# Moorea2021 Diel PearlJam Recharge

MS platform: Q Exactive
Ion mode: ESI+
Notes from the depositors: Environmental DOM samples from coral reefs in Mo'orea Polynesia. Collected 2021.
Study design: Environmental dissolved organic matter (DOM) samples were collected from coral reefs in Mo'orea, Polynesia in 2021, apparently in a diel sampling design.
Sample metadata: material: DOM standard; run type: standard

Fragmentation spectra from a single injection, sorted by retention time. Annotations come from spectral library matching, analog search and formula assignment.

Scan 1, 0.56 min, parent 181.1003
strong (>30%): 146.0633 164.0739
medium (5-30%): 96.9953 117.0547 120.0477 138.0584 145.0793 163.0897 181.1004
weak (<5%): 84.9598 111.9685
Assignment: Ion C6H17N2O2S+, likely [M+H]+ of C6H16N2O2S; structure open. (p = 0.77).
Fragment ions: 181.1004 = C6H17N2O2S+ (precursor); 164.0739 = C6H14NO2S+; 163.0897 = C6H15N2OS+; 146.0633 = C6H12NOS+; 145.0793 = C6H13N2S+; 138.0584 = C4H12NO2S+; 120.0477 = C4H10NOS+

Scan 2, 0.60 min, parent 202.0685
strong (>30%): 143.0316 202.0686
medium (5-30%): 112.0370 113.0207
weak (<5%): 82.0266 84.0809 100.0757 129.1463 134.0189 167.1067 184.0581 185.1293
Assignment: Ion C6H13NNaO5+, likely [M+Na]+ of C6H13NO5; structure open. (p = 0.95).
Fragment ions: 202.0686 = C6H13NNaO5+ (precursor); 143.0316 = C4H8NaO4+; 113.0207 = C3H6NaO3+; 112.0370 = C3H7NNaO2+; 100.0757 = C5H10NO+; 84.0809 = C5H10N+

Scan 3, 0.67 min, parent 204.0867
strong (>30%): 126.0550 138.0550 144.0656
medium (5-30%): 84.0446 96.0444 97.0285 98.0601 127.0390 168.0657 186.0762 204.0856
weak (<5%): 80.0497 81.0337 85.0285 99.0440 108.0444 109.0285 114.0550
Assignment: N-acetylglucosamine, C8H15NO6, [M+H-H2O]+, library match (level 2). SMILES CC(O)=NC1C(O)OC(CO)C(O)C1O The isomer N-Acetyl-D-Mannosamine (CC(=O)NC(C=O)C(O)C(O)C(O)CO) fits about as well.
Fragment ions: 204.0856 = C8H14NO5+ (precursor); 186.0762 = C8H12NO4+; 168.0657 = C8H10NO3+; 144.0656 = C6H10NO3+; 138.0550 = C7H8NO2+; 127.0390 = C6H7O3+; 126.0550 = C6H8NO2+; 109.0285 = C6H5O2+; 99.0440 = C5H7O2+; 98.0601 = C5H8NO+; 97.0285 = C5H5O2+; 96.0444 = C5H6NO+; 84.0446 = C4H6NO+; 81.0337 = C5H5O+

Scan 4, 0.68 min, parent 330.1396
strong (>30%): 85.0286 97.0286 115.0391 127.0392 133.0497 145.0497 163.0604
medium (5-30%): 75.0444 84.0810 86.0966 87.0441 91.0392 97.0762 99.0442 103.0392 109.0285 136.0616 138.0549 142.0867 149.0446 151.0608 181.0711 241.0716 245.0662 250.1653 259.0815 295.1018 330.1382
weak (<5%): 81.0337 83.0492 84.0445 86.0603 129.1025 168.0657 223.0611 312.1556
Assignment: Ion C11H24NO10+, likely [M+NH4]+ of C11H20O10; structure open. (p = 0.97).
Fragment ions: 330.1382 = C11H24NO10+ (precursor); 295.1018 = C11H19O9+; 259.0815 = C11H15O7+; 245.0662 = C10H13O7+; 241.0716 = C11H13O6+; 181.0711 = C6H13O6+; 168.0657 = C8H10NO3+; 163.0604 = C6H11O5+; 151.0608 = C5H11O5+; 149.0446 = C5H9O5+; 145.0497 = C6H9O4+; 133.0497 = C5H9O4+; 127.0392 = C6H7O3+; 115.0391 = C5H7O3+; 109.0285 = C6H5O2+; 103.0392 = C4H7O3+; 99.0442 = C5H7O2+; 97.0286 = C5H5O2+; 91.0392 = C3H7O3+; 87.0441 = C4H7O2+; 85.0286 = C4H5O2+; 83.0492 = C5H7O+; 81.0337 = C5H5O+; 75.0444 = C3H7O2+

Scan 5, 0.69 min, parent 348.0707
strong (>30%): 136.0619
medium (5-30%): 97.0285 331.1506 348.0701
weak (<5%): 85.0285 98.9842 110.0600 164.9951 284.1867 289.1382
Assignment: [M+H]+ of 3'-AMP (C10H14N5O7P); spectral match. Nc1ncnc2c1ncn2C1OC(CO)C(OP(=O)(O)O)C1O Regioisomers cannot be ruled out by MS2.
Fragment ions: 348.0701 = C10H15N5O7P+ (precursor); 164.9951 = C4H6O5P+; 136.0619 = C5H6N5+ protonated adenine; 98.9842 = H4O4P+; 97.0285 = C5H5O2+; 85.0285 = C4H5O2+

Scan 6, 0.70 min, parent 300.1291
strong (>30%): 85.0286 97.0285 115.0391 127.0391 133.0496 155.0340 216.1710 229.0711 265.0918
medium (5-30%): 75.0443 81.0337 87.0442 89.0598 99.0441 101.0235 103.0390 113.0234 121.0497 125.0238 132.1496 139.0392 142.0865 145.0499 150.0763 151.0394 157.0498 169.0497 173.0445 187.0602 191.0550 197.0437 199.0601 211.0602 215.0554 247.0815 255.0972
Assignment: The ion is C10H22NO9+. (p = 0.91).
Fragment ions: 265.0918 = C10H17O8+; 247.0815 = C10H15O7+; 229.0711 = C10H13O6+; 215.0554 = C9H11O6+; 211.0602 = C10H11O5+; 199.0601 = C9H11O5+; 197.0437 = C9H9O5+; 191.0550 = C7H11O6+; 187.0602 = C8H11O5+; 173.0445 = C7H9O5+; 169.0497 = C8H9O4+; 157.0498 = C7H9O4+; 155.0340 = C7H7O4+; 151.0394 = C8H7O3+; 150.0763 = C5H12NO4+; 145.0499 = C6H9O4+; 139.0392 = C7H7O3+; 133.0496 = C5H9O4+; 127.0391 = C6H7O3+; 125.0238 = C6H5O3+; 121.0497 = C4H9O4+; 115.0391 = C5H7O3+; 113.0234 = C5H5O3+; 103.0390 = C4H7O3+; 101.0235 = C4H5O3+; 99.0441 = C5H7O2+; 97.0285 = C5H5O2+; 89.0598 = C4H9O2+; 87.0442 = C4H7O2+; 85.0286 = C4H5O2+; 81.0337 = C5H5O+; 75.0443 = C3H7O2+

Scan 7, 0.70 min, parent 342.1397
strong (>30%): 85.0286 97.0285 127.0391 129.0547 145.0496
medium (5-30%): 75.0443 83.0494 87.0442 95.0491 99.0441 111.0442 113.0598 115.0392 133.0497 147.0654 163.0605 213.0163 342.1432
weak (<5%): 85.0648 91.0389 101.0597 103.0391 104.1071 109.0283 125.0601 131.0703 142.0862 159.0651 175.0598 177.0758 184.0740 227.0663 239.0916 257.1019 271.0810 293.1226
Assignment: Ion C12H24NO10+, likely [M+NH4]+ of C12H20O10; structure open. (p = 0.93).
Fragment ions: 342.1432 = C12H24NO10+ (precursor); 163.0605 = C6H11O5+; 147.0654 = C6H11O4+; 145.0496 = C6H9O4+; 133.0497 = C5H9O4+; 131.0703 = C6H11O3+; 129.0547 = C6H9O3+; 127.0391 = C6H7O3+; 115.0392 = C5H7O3+; 113.0598 = C6H9O2+; 111.0442 = C6H7O2+; 99.0441 = C5H7O2+; 97.0285 = C5H5O2+; 95.0491 = C6H7O+; 91.0389 = C3H7O3+; 87.0442 = C4H7O2+; 85.0648 = C5H9O+; 85.0286 = C4H5O2+; 83.0494 = C5H7O+; 75.0443 = C3H7O2+

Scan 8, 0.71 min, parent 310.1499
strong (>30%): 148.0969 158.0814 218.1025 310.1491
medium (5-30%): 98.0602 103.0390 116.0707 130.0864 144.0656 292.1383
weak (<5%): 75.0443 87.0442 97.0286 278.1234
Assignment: The ion is C12H24NO8+. (p = 0.97).
Fragment ions: 310.1491 = C12H24NO8+ (precursor); 292.1383 = C12H22NO7+; 278.1234 = C11H20NO7+; 218.1025 = C9H16NO5+; 158.0814 = C7H12NO3+; 148.0969 = C6H14NO3+; 144.0656 = C6H10NO3+; 130.0864 = C6H12NO2+; 116.0707 = C5H10NO2+; 103.0390 = C4H7O3+; 98.0602 = C5H8NO+; 87.0442 = C4H7O2+

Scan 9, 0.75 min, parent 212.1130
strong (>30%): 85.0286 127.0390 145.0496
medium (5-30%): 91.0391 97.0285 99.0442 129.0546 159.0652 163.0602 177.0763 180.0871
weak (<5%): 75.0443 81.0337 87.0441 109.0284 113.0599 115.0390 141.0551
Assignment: Ion C7H18NO6+, likely [M+NH4]+ of C7H14O6; structure open. (p = 0.97).
Fragment ions: 180.0871 = C6H14NO5+; 177.0763 = C7H13O5+; 163.0602 = C6H11O5+; 159.0652 = C7H11O4+; 145.0496 = C6H9O4+; 129.0546 = C6H9O3+; 127.0390 = C6H7O3+; 99.0442 = C5H7O2+; 97.0285 = C5H5O2+; 91.0391 = C3H7O3+; 87.0441 = C4H7O2+; 85.0286 = C4H5O2+
Chance of each structure for C7H14O6 [M+NH4]+: Methyl beta-galactoside, COC1OC(CO)C(O)C(O)C1O 50%; 1-(5-hydroxy-4-methoxy-1,3-dioxan-2-yl)ethane-1,2-diol, COC1OC(C(O)CO)OCC1O 11%; something else 39%

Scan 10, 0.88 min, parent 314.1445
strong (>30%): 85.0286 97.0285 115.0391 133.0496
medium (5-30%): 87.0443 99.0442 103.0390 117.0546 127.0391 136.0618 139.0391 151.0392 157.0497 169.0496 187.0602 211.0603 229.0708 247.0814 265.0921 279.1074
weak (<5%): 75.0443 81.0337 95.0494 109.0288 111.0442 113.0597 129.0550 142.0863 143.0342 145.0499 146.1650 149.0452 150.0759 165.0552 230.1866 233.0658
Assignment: Ion C11H24NO9+, likely [M+NH4]+ of C11H20O9; structure open. (p = 0.98).
Fragment ions: 279.1074 = C11H19O8+; 265.0921 = C10H17O8+; 247.0814 = C10H15O7+; 229.0708 = C10H13O6+; 211.0603 = C10H11O5+; 187.0602 = C8H11O5+; 169.0496 = C8H9O4+; 157.0497 = C7H9O4+; 151.0392 = C8H7O3+; 139.0391 = C7H7O3+; 133.0496 = C5H9O4+; 127.0391 = C6H7O3+; 117.0546 = C5H9O3+; 115.0391 = C5H7O3+; 103.0390 = C4H7O3+; 99.0442 = C5H7O2+; 97.0285 = C5H5O2+; 87.0443 = C4H7O2+; 85.0286 = C4H5O2+

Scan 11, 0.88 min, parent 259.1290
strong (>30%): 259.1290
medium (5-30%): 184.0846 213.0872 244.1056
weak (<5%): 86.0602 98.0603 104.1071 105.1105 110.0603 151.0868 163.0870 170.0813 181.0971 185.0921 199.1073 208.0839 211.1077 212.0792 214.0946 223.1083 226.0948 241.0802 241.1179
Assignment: Ion C11H19N2O5+, likely [M+H]+ of C11H18N2O5; structure open. (p = 1.00).
Fragment ions: 259.1290 = C11H19N2O5+ (precursor); 244.1056 = C10H16N2O5+•; 241.1179 = C11H17N2O4+; 223.1083 = C11H15N2O3+; 213.0872 = C9H13N2O4+; 212.0792 = C9H12N2O4+•; 199.1073 = C9H15N2O3+; 185.0921 = C8H13N2O3+; 184.0846 = C8H12N2O3+•; 170.0813 = C8H12NO3+; 151.0868 = C8H11N2O+; 110.0603 = C6H8NO+
Chance of each structure for C11H18N2O5 [M+H]+: aplysiapalythine C, CN=C1CC(O)(CO)CC(NCC(=O)O)=C1OC 29%; COC1=C(NC=C(O)CO)CC(O)(CO)CC1=N (in silico) 6%; something else 65%

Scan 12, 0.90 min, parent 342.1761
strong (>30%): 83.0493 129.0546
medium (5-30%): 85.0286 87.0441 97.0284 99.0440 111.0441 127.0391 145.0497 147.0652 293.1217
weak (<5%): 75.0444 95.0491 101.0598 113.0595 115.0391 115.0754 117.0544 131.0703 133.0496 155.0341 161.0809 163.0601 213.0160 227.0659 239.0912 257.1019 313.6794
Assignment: Ion C13H28NO9+, likely [M+NH4]+ of C13H24O9; structure open. (p = 0.98).
Fragment ions: 147.0652 = C6H11O4+; 145.0497 = C6H9O4+; 129.0546 = C6H9O3+; 127.0391 = C6H7O3+; 113.0595 = C6H9O2+; 111.0441 = C6H7O2+; 99.0440 = C5H7O2+; 97.0284 = C5H5O2+; 87.0441 = C4H7O2+; 85.0286 = C4H5O2+; 83.0493 = C5H7O+

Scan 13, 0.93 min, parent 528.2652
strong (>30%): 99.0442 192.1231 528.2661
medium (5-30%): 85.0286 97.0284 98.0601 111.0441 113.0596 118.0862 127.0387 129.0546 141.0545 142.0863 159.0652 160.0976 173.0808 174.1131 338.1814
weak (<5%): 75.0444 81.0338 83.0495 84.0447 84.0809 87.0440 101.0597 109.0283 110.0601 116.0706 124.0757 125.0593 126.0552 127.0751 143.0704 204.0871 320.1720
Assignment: The ion is C22H42NO13+. Likely class: Organooxygen compounds. (p = 0.99).
Fragment ions: 528.2661 = C22H42NO13+ (precursor); 338.1814 = C14H28NO8+; 192.1231 = C8H18NO4+; 174.1131 = C8H16NO3+; 173.0808 = C8H13O4+; 160.0976 = C7H14NO3+; 159.0652 = C7H11O4+; 142.0863 = C7H12NO2+; 141.0545 = C7H9O3+; 129.0546 = C6H9O3+; 127.0387 = C6H7O3+; 126.0552 = C6H8NO2+; 118.0862 = C5H12NO2+; 113.0596 = C6H9O2+; 111.0441 = C6H7O2+; 99.0442 = C5H7O2+; 98.0601 = C5H8NO+; 97.0284 = C5H5O2+; 85.0286 = C4H5O2+; 83.0495 = C5H7O+

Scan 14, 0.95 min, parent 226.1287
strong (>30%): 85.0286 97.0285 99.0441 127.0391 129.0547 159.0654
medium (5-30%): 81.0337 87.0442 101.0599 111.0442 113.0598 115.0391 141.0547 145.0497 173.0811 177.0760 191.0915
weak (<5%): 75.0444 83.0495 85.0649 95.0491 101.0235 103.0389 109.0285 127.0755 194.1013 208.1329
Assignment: The ion is C8H20NO6+. (p = 1.00).
Fragment ions: 191.0915 = C8H15O5+; 177.0760 = C7H13O5+; 173.0811 = C8H13O4+; 159.0654 = C7H11O4+; 145.0497 = C6H9O4+; 141.0547 = C7H9O3+; 129.0547 = C6H9O3+; 127.0391 = C6H7O3+; 115.0391 = C5H7O3+; 113.0598 = C6H9O2+; 111.0442 = C6H7O2+; 101.0599 = C5H9O2+; 99.0441 = C5H7O2+; 97.0285 = C5H5O2+; 87.0442 = C4H7O2+; 85.0286 = C4H5O2+; 81.0337 = C5H5O+

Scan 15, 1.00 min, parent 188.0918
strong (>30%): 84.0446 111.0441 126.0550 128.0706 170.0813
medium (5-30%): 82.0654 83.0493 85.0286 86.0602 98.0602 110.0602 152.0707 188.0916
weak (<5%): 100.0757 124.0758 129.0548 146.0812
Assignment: The ion is C8H14NO4+. May be an in-source fragment. (p = 1.00).
Fragment ions: 188.0916 = C8H14NO4+ (precursor); 170.0813 = C8H12NO3+; 152.0707 = C8H10NO2+; 146.0812 = C6H12NO3+; 128.0706 = C6H10NO2+; 126.0550 = C6H8NO2+; 111.0441 = C6H7O2+; 110.0602 = C6H8NO+; 98.0602 = C5H8NO+; 86.0602 = C4H8NO+; 85.0286 = C4H5O2+; 84.0446 = C4H6NO+; 83.0493 = C5H7O+; 82.0654 = C5H8N+

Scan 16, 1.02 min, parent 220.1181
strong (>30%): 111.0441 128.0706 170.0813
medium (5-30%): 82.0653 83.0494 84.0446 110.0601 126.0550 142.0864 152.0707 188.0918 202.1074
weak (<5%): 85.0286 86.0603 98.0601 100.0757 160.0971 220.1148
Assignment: Ion C9H18NO5+, likely [M+H]+ of C9H17NO5; structure open. (p = 0.99).
Fragment ions: 202.1074 = C9H16NO4+; 188.0918 = C8H14NO4+; 170.0813 = C8H12NO3+; 152.0707 = C8H10NO2+; 142.0864 = C7H12NO2+; 128.0706 = C6H10NO2+; 126.0550 = C6H8NO2+; 111.0441 = C6H7O2+; 110.0601 = C6H8NO+; 98.0601 = C5H8NO+; 86.0603 = C4H8NO+; 84.0446 = C4H6NO+; 83.0494 = C5H7O+; 82.0653 = C5H8N+

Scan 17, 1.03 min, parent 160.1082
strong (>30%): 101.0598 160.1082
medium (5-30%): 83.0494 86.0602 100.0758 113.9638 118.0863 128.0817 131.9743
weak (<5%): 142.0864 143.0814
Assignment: Ion C6H14N3O2+, likely [M+H]+ of C6H13N3O2; structure open. Likely class: Carboxylic acids and derivatives. (p = 1.00).
Fragment ions: 160.1082 = C6H14N3O2+ (precursor); 128.0817 = C5H10N3O+; 118.0863 = C5H12NO2+; 101.0598 = C5H9O2+; 100.0758 = C5H10NO+; 86.0602 = C4H8NO+; 83.0494 = C5H7O+
Chance of each structure for C6H13N3O2 [M+H]+: Guanidinobutyric acid methyl ester, COC(=O)CCCNC(=N)N 38%; delta-guanidinovaleric acid, N=C(N)NCCCCC(=O)O 7%; something else 55%

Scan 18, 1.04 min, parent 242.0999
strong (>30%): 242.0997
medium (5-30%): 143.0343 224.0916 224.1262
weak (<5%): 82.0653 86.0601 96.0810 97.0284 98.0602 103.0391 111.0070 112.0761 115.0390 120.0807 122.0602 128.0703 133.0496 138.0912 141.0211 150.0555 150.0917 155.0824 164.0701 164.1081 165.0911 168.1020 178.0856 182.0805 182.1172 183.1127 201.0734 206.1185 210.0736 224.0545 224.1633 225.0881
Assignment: Ion C9H17NNaO5+, likely [M+Na]+ of C9H17NO5; structure open. Another ion of the same compound would help confirm this. (p = 0.93).
Fragment ions: 242.0997 = C9H17NNaO5+ (precursor); 210.0736 = C8H13NNaO4+; 201.0734 = C7H14NaO5+; 182.0805 = C9H12NO3+; 168.1020 = C9H14NO2+; 164.0701 = C9H10NO2+; 150.0917 = C9H12NO+; 150.0555 = C8H8NO2+; 143.0343 = C6H7O4+; 138.0912 = C8H12NO+; 133.0496 = C5H9O4+; 128.0703 = C6H10NO2+; 122.0602 = C7H8NO+; 120.0807 = C8H10N+; 115.0390 = C5H7O3+; 112.0761 = C6H10NO+; 111.0070 = C5H3O3+; 103.0391 = C4H7O3+; 98.0602 = C5H8NO+; 97.0284 = C5H5O2+; 96.0810 = C6H10N+; 86.0601 = C4H8NO+; 82.0653 = C5H8N+
